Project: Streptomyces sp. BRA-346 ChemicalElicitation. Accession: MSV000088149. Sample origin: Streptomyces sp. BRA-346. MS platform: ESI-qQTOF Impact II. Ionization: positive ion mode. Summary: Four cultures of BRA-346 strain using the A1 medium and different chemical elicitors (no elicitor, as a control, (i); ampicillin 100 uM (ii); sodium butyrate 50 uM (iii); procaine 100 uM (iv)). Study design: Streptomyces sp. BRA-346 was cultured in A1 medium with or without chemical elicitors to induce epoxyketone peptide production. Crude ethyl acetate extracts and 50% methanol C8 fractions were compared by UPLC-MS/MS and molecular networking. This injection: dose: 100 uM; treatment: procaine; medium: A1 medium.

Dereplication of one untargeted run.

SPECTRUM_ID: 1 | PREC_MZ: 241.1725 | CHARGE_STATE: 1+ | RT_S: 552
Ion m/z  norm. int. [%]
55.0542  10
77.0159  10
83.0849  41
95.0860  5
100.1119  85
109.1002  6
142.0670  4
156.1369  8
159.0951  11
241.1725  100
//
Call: Neutral formula C13H24N2S ([M+H]+); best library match N,N'-Dicyclohexylthiourea, SMILES S=C(NC1CCCCC1)NC1CCCCC1.
Annotated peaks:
- 55.0542: C4H7+
- 83.0849: C6H11+ (piece *C1CCCCC1)
- 100.1119: C6H14N+ (piece *NC1CCCCC1)
- 142.0670: C7H12NS+ (piece *C(=S)NC1CCCCC1)
- 159.0951: C7H15N2S+ (piece *NC(=S)NC1CCCCC1)
- 241.1725: C13H25N2S+ (precursor)

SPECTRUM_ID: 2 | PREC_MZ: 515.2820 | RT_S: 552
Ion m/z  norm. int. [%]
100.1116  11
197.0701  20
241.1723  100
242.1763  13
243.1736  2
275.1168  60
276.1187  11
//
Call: No confident match or formula.

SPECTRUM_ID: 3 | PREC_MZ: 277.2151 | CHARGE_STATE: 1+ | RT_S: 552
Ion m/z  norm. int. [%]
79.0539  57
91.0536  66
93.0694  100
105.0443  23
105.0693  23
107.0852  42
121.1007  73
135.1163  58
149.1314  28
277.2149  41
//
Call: Ion formula C18H29O2+; adduct and structure open. Class: Fatty Acyls. Estimated probability 1.00.
Annotated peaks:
- 79.0539: C6H7+
- 91.0536: C7H7+
- 93.0694: C7H9+
- 105.0693: C8H9+
- 107.0852: C8H11+
- 121.1007: C9H13+
- 135.1163: C10H15+
- 149.1314: C11H17+
- 277.2149: C18H29O2+ (precursor)

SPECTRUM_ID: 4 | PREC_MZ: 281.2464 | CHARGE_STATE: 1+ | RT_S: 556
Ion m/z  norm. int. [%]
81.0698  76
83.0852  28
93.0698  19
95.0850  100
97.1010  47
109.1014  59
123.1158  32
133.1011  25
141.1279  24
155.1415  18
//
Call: Ion formula C18H33O2+; adduct and structure open. Class: Fatty Acyls. Estimated probability 1.00.
Annotated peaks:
- 81.0698: C6H9+
- 83.0852: C6H11+
- 93.0698: C7H9+
- 95.0850: C7H11+
- 97.1010: C7H13+
- 109.1014: C8H13+
- 123.1158: C9H15+
- 133.1011: C10H13+
- 141.1279: C9H17O+
- 155.1415: C10H19O+

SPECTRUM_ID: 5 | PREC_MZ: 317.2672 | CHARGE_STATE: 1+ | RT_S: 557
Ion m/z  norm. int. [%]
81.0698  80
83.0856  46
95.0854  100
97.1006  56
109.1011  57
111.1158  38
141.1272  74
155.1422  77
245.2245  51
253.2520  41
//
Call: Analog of 8-hydroxy-8-(3-octyloxiran-2-yl)octanoic acid (CCCCCCCCC1OC1C(O)CCCCCCC(=O)O); mass difference +2.0157, +H2. Likely C18H36O4, observed as [M+H]+. The link is tentative.
Annotated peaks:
- 81.0698: C6H9+
- 83.0856: C6H11+
- 95.0854: C7H11+
- 97.1006: C7H13+
- 109.1011: C8H13+
- 111.1158: C8H15+
- 141.1272: C9H17O+
- 155.1422: C10H19O+
- 245.2245: C18H29+ (H8O4 lost)
- 253.2520: C17H33O+ (CH2O2 + H2O lost)

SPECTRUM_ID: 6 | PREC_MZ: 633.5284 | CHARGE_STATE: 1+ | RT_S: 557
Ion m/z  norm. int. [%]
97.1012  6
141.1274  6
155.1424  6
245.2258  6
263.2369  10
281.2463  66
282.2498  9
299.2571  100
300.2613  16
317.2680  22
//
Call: Ion formula C36H73O8+; adduct and structure open. Class: Fatty Acyls. Estimated probability 1.00.
Annotated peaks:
- 97.1012: C7H13+
- 141.1274: C9H17O+
- 155.1424: C10H19O+
- 245.2258: C18H29+
- 263.2369: C18H31O+
- 281.2463: C18H33O2+
- 299.2571: C18H35O3+
- 317.2680: C18H37O4+

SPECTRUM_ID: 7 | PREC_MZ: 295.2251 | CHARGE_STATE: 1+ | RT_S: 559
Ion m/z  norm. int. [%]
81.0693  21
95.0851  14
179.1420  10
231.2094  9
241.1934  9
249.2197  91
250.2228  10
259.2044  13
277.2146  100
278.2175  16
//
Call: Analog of 3,4-Dimethyl-5-pentyl-2-furanpropanoic acid (CCCCCc1oc(CCC(=O)O)c(C)c1C); mass difference +56.0626, +C4H8. Ion C18H31O3+, neutral C18H30O3. The link is tentative.
Annotated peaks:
- 81.0693: C6H9+
- 95.0851: C7H11+
- 179.1420: C12H19O+
- 231.2094: C17H27+ (CH2O2 + H2O lost)
- 249.2197: C17H29O+ (CH2O2 lost)
- 259.2044: C18H27O+ (2 H2O lost)
- 277.2146: C18H29O2+ (H2O lost)

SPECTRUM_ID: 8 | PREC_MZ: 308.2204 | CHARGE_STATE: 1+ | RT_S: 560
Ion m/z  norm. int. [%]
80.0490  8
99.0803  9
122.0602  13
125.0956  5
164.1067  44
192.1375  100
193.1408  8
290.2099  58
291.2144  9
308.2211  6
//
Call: Ion C18H30NO3+, likely [M+H]+ of C18H29NO3; structure open. Estimated probability 0.97.
Possible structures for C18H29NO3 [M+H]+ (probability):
- 0.15 CCCCCc1ccc(C(=O)CCCCCCCC(=O)O)[nH]1 (in silico)
- 0.85 none of these
Annotated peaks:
- 80.0490: C5H6N+
- 99.0803: C6H11O+
- 122.0602: C7H8NO+
- 125.0956: C8H13O+
- 164.1067: C10H14NO+
- 192.1375: C12H18NO+
- 290.2099: C18H28NO2+ (H2O lost)
- 308.2211: C18H30NO3+ (precursor)

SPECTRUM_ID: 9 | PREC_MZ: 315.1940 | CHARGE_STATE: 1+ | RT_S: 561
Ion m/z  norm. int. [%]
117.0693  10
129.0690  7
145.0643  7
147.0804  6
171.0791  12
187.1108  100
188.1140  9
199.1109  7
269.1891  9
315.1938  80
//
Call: C20H26O3, seen as [M+H]+. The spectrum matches 1,4a-dimethyl-9-oxo-7-propan-2-yl-3,4,10,10a-tetrahydro-2H-phenanthrene-1-carboxylic acid, C1CC(C)(C(=O)O)C2CC(=O)c3cc(C(C)C)ccc3C2(C)C1 (MSI level 2). Belongs to Lipids and lipid-like molecules / Prenol lipids.
Annotated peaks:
- 117.0693: C9H9+
- 129.0690: C10H9+
- 145.0643: C10H9O+
- 147.0804: C10H11O+
- 171.0791: C12H11O+
- 187.1108: C13H15O+
- 199.1109: C14H15O+
- 269.1891: C19H25O+ (CH2O2 lost)
- 315.1938: C20H27O3+ (precursor)

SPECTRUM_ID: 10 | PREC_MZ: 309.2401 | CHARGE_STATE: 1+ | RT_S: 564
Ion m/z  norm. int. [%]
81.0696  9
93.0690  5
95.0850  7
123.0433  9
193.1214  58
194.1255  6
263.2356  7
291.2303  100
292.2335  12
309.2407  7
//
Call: Ion C19H33O3+, likely [M+H]+ of C19H32O3; structure open. Estimated probability 0.97.
Annotated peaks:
- 81.0696: C6H9+
- 93.0690: C7H9+
- 95.0850: C7H11+
- 123.0433: C7H7O2+
- 193.1214: C12H17O2+
- 263.2356: C18H31O+ (CH2O2 lost)
- 291.2303: C19H31O2+ (H2O lost)
- 309.2407: C19H33O3+ (precursor)

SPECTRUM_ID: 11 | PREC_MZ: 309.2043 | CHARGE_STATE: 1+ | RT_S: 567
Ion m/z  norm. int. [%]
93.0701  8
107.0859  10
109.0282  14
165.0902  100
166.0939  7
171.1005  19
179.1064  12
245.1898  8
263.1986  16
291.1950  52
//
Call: Ion formula C18H29O4+; adduct and structure open. Estimated probability 1.00.
Annotated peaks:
- 93.0701: C7H9+
- 107.0859: C8H11+
- 109.0282: C6H5O2+
- 165.0902: C10H13O2+
- 171.1005: C9H15O3+
- 179.1064: C11H15O2+
- 245.1898: C17H25O+ (CH2O2 + H2O lost)
- 263.1986: C17H27O2+ (CH2O2 lost)
- 291.1950: C18H27O3+ (H2O lost)

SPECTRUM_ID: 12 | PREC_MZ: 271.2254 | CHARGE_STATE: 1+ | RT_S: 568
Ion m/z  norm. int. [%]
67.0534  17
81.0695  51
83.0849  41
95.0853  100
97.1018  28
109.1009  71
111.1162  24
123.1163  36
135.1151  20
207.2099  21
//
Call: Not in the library, but it fragments like FA 18:2;O offset by -26.0157 = -C2H2. That gives C16H30O3 ([M+H]+). The formula is firmer than the structure.
Annotated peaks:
- 67.0534: C5H7+
- 81.0695: C6H9+
- 83.0849: C6H11+
- 95.0853: C7H11+
- 97.1018: C7H13+
- 109.1009: C8H13+
- 111.1162: C8H15+
- 123.1163: C9H15+

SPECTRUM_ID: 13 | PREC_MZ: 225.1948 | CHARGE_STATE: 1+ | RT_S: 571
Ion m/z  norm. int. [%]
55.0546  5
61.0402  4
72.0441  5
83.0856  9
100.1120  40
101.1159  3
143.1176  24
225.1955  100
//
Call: C13H24N2O, seen as [M+H]+; assigned to Dicyclohexylurea, O=C(NC1CCCCC1)NC1CCCCC1. Class: Organic carbonic acids and derivatives. Estimated probability 0.98.
Possible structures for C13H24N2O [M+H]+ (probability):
- 0.98 Dicyclohexylurea, O=C(NC1CCCCC1)NC1CCCCC1
- 0.02 none of these
Annotated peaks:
- 55.0546: C4H7+
- 72.0441: C3H6NO+
- 83.0856: C6H11+ (piece *C1CCCCC1)
- 100.1120: C6H14N+ (piece *NC1CCCCC1)
- 143.1176: C7H15N2O+ (piece *NC(=O)NC1CCCCC1)
- 225.1955: C13H25N2O+ (precursor)

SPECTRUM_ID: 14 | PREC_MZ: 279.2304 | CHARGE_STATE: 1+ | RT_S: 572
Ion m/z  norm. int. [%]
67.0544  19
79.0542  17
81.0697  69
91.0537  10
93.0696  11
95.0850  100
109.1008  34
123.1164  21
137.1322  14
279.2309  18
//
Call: [M+H]+ of FA 18:3, C18H30O2; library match, given at the level the spectrum supports. The chain is known only by its carbons and double bonds. Compound class: fatty acid.
Annotated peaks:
- 67.0544: C5H7+
- 79.0542: C6H7+
- 81.0697: C6H9+
- 91.0537: C7H7+
- 93.0696: C7H9+
- 95.0850: C7H11+
- 109.1008: C8H13+
- 123.1164: C9H15+
- 137.1322: C10H17+
- 279.2309: C18H31O2+ (precursor)

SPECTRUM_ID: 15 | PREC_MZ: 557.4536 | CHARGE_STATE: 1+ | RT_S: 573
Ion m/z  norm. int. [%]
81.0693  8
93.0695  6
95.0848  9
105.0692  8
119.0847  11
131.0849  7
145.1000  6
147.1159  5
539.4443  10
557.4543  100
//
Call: Level 3: related to DG 36:6, with -C3H4O (-56.0262 Da). Likely C36H60O4, observed as [M+H]+. Treat the relationship as a lead only.
Annotated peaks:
- 81.0693: C6H9+
- 93.0695: C7H9+
- 95.0848: C7H11+
- 105.0692: C8H9+
- 119.0847: C9H11+
- 131.0849: C10H11+
- 145.1000: C11H13+
- 147.1159: C11H15+
- 557.4543: C36H61O4+ (precursor)

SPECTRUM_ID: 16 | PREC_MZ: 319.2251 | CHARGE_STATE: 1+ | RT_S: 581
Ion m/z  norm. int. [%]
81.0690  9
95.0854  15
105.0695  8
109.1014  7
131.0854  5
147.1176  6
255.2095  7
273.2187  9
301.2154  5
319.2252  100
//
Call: Ion formula C20H31O3+; adduct and structure open. Estimated probability 1.00.
Annotated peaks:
- 81.0690: C6H9+
- 95.0854: C7H11+
- 105.0695: C8H9+
- 109.1014: C8H13+
- 131.0854: C10H11+
- 147.1176: C11H15+
- 255.2095: C19H27+ (CH2O2 + H2O lost)
- 273.2187: C19H29O+ (CH2O2 lost)
- 301.2154: C20H29O2+ (H2O lost)
- 319.2252: C20H31O3+ (precursor)

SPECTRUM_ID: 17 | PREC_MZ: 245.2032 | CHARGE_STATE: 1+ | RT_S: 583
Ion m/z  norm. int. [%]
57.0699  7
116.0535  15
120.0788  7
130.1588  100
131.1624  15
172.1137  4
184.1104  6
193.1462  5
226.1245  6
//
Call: Ion C13H29N2S+, likely [M+H]+ of C13H28N2S; structure open. Class: Thioureas. Estimated probability 0.96.
Possible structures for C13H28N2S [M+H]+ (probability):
- 0.40 1,1,3-tributylthiourea, CCCCNC(=S)N(CCCC)CCCC
- 0.06 1,1-dibutyl-3-(2-methylpropyl)thiourea, CCCCN(CCCC)C(=S)NCC(C)C
- 0.03 3-butyl-1,1-bis(2-methylpropyl)thiourea, CCCCNC(=S)N(CC(C)C)CC(C)C
- 0.51 none of these
Annotated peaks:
- 57.0699: C4H9+
- 116.0535: C5H10NS+
- 130.1588: C8H20N+
- 172.1137: C9H18NS+ (C4H11N lost)

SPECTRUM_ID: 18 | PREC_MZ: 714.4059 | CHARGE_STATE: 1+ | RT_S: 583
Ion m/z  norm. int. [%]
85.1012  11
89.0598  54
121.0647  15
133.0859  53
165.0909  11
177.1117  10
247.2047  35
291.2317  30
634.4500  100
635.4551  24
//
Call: Ion formula C33H64NO13S+; adduct and structure open. Class: Phenol ethers. Estimated probability 0.95.
Annotated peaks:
- 85.1012: C6H13+
- 89.0598: C4H9O2+
- 121.0647: C8H9O+
- 133.0859: C6H13O3+
- 165.0909: C10H13O2+
- 177.1117: C8H17O4+
- 247.2047: C17H27O+
- 291.2317: C19H31O2+
- 634.4500: C33H64NO10+ (SO3 lost)

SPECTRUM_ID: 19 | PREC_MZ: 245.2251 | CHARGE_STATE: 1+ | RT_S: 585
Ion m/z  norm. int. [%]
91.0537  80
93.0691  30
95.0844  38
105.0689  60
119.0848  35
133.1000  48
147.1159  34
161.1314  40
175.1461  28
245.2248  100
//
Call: Ion formula C18H29+; adduct and structure open. Estimated probability 1.00.
Annotated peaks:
- 91.0537: C7H7+
- 93.0691: C7H9+
- 95.0844: C7H11+
- 105.0689: C8H9+
- 119.0848: C9H11+
- 133.1000: C10H13+
- 147.1159: C11H15+ (C7H14 lost)
- 161.1314: C12H17+ (C6H12 lost)
- 245.2248: C18H29+ (precursor)

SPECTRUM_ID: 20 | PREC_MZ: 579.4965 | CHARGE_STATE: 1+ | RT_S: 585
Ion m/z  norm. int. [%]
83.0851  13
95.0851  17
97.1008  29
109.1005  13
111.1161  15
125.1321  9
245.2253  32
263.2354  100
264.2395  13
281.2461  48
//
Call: Ion formula C36H67O5+; adduct and structure open. Class: Fatty Acyls. Estimated probability 0.92.
Annotated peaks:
- 83.0851: C6H11+
- 95.0851: C7H11+
- 97.1008: C7H13+
- 109.1005: C8H13+
- 111.1161: C8H15+
- 125.1321: C9H17+
- 245.2253: C18H29+
- 263.2354: C18H31O+
- 281.2461: C18H33O2+

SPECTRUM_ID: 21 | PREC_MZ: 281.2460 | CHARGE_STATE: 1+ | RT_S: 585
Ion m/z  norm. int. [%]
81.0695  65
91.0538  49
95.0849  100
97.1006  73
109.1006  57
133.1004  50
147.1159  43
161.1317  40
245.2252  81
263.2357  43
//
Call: Ion formula C18H33O2+; adduct and structure open. Class: Fatty Acyls. Estimated probability 1.00.
Annotated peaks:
- 81.0695: C6H9+
- 91.0538: C7H7+
- 95.0849: C7H11+
- 97.1006: C7H13+
- 109.1006: C8H13+
- 133.1004: C10H13+
- 147.1159: C11H15+
- 245.2252: C18H29+ (2 H2O lost)
- 263.2357: C18H31O+ (H2O lost)

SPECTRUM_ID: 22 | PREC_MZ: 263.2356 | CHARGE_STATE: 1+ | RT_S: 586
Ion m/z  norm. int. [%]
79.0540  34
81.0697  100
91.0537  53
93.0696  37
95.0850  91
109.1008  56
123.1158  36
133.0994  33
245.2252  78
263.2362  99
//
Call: Ion formula C18H31O+; adduct and structure open. Class: Fatty Acyls. Possibly formed in the source. Estimated probability 1.00.
Annotated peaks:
- 79.0540: C6H7+
- 81.0697: C6H9+
- 91.0537: C7H7+
- 93.0696: C7H9+
- 95.0850: C7H11+
- 109.1008: C8H13+
- 123.1158: C9H15+
- 245.2252: C18H29+ (H2O lost)
- 263.2362: C18H31O+ (precursor)

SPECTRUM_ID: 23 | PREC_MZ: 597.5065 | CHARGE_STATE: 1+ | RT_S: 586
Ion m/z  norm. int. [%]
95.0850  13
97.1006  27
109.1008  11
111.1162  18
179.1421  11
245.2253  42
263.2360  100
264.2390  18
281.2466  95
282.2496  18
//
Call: Ion formula C36H69O6+; adduct and structure open. Class: Fatty Acyls. Estimated probability 0.99.
Annotated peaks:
- 95.0850: C7H11+
- 97.1006: C7H13+
- 109.1008: C8H13+
- 111.1162: C8H15+
- 179.1421: C12H19O+
- 245.2253: C18H29+
- 263.2360: C18H31O+
- 281.2466: C18H33O2+

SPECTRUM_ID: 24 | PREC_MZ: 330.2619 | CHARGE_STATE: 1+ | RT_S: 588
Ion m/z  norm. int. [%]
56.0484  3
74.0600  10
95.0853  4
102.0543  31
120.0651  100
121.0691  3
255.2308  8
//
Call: Ion C18H36NO4+, likely [M+H]+ of C18H35NO4; structure open. Class: Carboxylic acids and derivatives. Estimated probability 0.99.
Possible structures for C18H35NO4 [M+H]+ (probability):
- 0.43 2-[2-hydroxyethyl(tetradecanoyl)amino]acetic acid, CCCCCCCCCCCCCC(=O)N(CCO)CC(=O)O
- 0.05 Thr-C14:0, CCCCCCCCCCCCCC(=O)NC(C(=O)O)C(C)O
- 0.52 none of these
Annotated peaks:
- 74.0600: C3H8NO+
- 95.0853: C7H11+
- 102.0543: C4H8NO2+
- 120.0651: C4H10NO3+
- 255.2308: C16H31O2+ (C2H5NO2 lost)

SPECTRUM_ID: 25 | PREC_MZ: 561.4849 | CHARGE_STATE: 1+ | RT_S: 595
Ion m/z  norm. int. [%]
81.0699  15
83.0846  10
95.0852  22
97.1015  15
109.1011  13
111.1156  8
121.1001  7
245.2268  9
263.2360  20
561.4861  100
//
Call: Ion formula C36H65O4+; adduct and structure open. Estimated probability 1.00.
Annotated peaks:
- 81.0699: C6H9+
- 83.0846: C6H11+
- 95.0852: C7H11+
- 97.1015: C7H13+
- 109.1011: C8H13+
- 111.1156: C8H15+
- 121.1001: C9H13+
- 245.2268: C18H29+
- 263.2360: C18H31O+
- 561.4861: C36H65O4+ (precursor)

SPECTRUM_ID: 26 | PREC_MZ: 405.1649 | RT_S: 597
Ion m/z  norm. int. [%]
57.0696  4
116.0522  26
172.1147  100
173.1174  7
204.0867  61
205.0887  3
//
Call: No annotation.

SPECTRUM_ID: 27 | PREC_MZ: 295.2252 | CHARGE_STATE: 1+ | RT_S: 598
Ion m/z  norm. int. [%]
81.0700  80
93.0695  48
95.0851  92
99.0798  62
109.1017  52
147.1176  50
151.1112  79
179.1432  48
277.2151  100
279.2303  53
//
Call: Ion formula C18H31O3+; adduct and structure open. Class: Fatty Acyls. Possibly formed in the source. Estimated probability 1.00.
Annotated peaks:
- 81.0700: C6H9+
- 93.0695: C7H9+
- 95.0851: C7H11+
- 99.0798: C6H11O+
- 109.1017: C8H13+
- 151.1112: C10H15O+
- 179.1432: C12H19O+
- 277.2151: C18H29O2+ (H2O lost)

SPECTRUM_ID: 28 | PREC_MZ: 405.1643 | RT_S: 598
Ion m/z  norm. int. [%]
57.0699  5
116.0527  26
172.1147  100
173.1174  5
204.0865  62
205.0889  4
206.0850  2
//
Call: No annotation.

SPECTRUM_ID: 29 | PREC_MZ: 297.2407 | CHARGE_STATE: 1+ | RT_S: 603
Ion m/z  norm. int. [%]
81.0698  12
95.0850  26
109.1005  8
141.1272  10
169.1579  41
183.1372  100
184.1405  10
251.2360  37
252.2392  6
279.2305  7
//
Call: Ion formula C18H33O3+; adduct and structure open. Estimated probability 0.99.
Annotated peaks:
- 81.0698: C6H9+
- 95.0850: C7H11+
- 109.1005: C8H13+
- 141.1272: C9H17O+
- 169.1579: C11H21O+
- 183.1372: C11H19O2+
- 251.2360: C17H31O+ (CH2O2 lost)
- 279.2305: C18H31O2+ (H2O lost)

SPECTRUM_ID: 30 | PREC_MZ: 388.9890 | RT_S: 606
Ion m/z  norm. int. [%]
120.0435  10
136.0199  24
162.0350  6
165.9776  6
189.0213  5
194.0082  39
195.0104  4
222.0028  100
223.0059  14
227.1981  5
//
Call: No confident match or formula.

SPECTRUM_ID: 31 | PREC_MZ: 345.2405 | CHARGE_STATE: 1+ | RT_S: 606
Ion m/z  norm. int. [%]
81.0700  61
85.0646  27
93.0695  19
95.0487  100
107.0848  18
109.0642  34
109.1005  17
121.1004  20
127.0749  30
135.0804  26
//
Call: Ion formula C22H33O3+; adduct and structure open. Estimated probability 0.99.
Annotated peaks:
- 81.0700: C6H9+
- 85.0646: C5H9O+
- 93.0695: C7H9+
- 95.0487: C6H7O+
- 107.0848: C8H11+
- 109.0642: C7H9O+
- 109.1005: C8H13+
- 121.1004: C9H13+
- 127.0749: C7H11O2+
- 135.0804: C9H11O+

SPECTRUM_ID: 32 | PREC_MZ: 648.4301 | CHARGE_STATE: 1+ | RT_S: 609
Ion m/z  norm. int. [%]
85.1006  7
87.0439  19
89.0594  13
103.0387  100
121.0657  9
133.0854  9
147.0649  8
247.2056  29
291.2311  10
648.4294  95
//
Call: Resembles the [M+NH4]+ spectrum of Nonoxynol-9 (CCCCCCCCCc1ccc(OCCOCCOCCOCCOCCOCCOCCOCCOCCO)cc1, m/z 634.4525); the precursor differs by +O -H2. Likely C33H58O11, observed as [M+NH4]+. Most simply CH2 oxidized to a carbonyl, position undetermined. The link is tentative.
Annotated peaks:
- 85.1006: C6H13+
- 87.0439: C4H7O2+
- 89.0594: C4H9O2+
- 103.0387: C4H7O3+
- 133.0854: C6H13O3+
- 147.0649: C6H11O4+
- 247.2056: C17H27O+
- 291.2311: C19H31O2+
- 648.4294: C33H62NO11+ (precursor)

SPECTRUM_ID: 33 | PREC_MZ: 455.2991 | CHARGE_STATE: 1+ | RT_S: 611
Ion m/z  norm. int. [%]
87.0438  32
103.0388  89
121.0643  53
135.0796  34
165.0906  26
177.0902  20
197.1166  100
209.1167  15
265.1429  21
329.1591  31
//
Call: Ion C25H43O7+, likely [M+H]+ of C25H42O7; structure open. Estimated probability 0.95.
Possible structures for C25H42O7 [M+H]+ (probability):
- 0.43 CCCCCCCCCc1ccc(OCCOCCOCCOCCOCC(=O)O)cc1
- 0.07 CCC(C)CCC(CC)c1ccc(OCCOCCOCCOCCOCC(=O)O)cc1
- 0.50 none of these
Annotated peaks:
- 87.0438: C4H7O2+
- 103.0388: C4H7O3+
- 121.0643: C8H9O+
- 135.0796: C9H11O+
- 165.0906: C10H13O2+
- 177.0902: C11H13O2+
- 197.1166: C11H17O3+
- 209.1167: C12H17O3+
- 265.1429: C15H21O4+
- 329.1591: C16H25O7+

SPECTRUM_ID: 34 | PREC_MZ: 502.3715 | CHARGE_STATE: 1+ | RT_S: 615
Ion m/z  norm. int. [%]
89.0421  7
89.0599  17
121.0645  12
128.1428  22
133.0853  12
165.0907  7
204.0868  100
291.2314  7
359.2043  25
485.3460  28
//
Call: Tentative composition C27H52NO7+. Estimated probability 0.55.
Annotated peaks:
- 121.0645: C8H9O+
- 165.0907: C10H13O2+
- 204.0868: C8H14NO5+
- 359.2043: C18H31O7+
- 485.3460: C27H49O7+ (NH3 lost)

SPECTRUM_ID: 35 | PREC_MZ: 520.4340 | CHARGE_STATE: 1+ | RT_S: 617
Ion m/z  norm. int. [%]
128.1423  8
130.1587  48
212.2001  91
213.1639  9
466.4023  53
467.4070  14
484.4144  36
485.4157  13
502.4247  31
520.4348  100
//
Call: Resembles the [M+H]+ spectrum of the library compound (CCCCCCNC(=O)CCC(C)C1CCC2C3C(O)CC4CC(O)CCC4(C)C3CC(O)C12C, m/z 492.4047); the precursor differs by +C2H4. Formula C32H57NO4, [M+H]+. The scaffold is a hypothesis.
Annotated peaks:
- 130.1587: C8H20N+
- 212.2001: C13H26NO+
- 213.1639: C16H21+
- 466.4023: C32H52NO+ (3 H2O lost)
- 484.4144: C32H54NO2+ (2 H2O lost)
- 502.4247: C32H56NO3+ (H2O lost)
- 520.4348: C32H58NO4+ (precursor)

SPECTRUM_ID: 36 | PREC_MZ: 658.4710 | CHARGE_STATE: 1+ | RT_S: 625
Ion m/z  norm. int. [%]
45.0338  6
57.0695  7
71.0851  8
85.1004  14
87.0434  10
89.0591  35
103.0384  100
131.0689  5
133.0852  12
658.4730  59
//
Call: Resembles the [M+NH4]+ spectrum of Polidocanol (CCCCCCCCCCCCOCCOCCOCCOCCOCCOCCOCCOCCOCCO, m/z 600.4681); the precursor differs by +C2H2O2. Formula C32H64O12, [M+NH4]+. The link is tentative.
Annotated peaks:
- 45.0338: C2H5O+
- 57.0695: C4H9+
- 71.0851: C5H11+
- 85.1004: C6H13+
- 87.0434: C4H7O2+
- 89.0591: C4H9O2+
- 103.0384: C4H7O3+
- 131.0689: C6H11O3+
- 133.0852: C6H13O3+
- 658.4730: C32H68NO12+ (precursor)

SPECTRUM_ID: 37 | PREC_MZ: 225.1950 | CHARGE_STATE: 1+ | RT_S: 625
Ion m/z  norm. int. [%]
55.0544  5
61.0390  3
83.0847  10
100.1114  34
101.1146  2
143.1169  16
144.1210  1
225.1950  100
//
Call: C13H24N2O, seen as [M+H]+; assigned to Dicyclohexylurea, O=C(NC1CCCCC1)NC1CCCCC1. Class: Organic carbonic acids and derivatives. Estimated probability 0.99.
Possible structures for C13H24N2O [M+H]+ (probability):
- 0.99 Dicyclohexylurea, O=C(NC1CCCCC1)NC1CCCCC1
- 0.01 none of these
Annotated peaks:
- 55.0544: C4H7+
- 83.0847: C6H11+ (piece *C1CCCCC1)
- 100.1114: C6H14N+ (piece *NC1CCCCC1)
- 143.1169: C7H15N2O+ (piece *NC(=O)NC1CCCCC1)
- 225.1950: C13H25N2O+ (precursor)

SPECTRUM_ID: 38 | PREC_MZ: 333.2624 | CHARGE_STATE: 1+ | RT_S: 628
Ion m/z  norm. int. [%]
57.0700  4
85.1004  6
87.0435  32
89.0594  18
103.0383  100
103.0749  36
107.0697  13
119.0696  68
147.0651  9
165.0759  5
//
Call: Ion C18H37O5+, likely [M+H]+ of C18H36O5; structure open. Estimated probability 0.98.
Annotated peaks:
- 57.0700: C4H9+
- 85.1004: C6H13+
- 87.0435: C4H7O2+
- 103.0383: C4H7O3+
- 103.0749: C5H11O2+
- 107.0697: C4H11O3+
- 119.0696: C5H11O3+
- 147.0651: C6H11O4+
- 165.0759: C6H13O5+
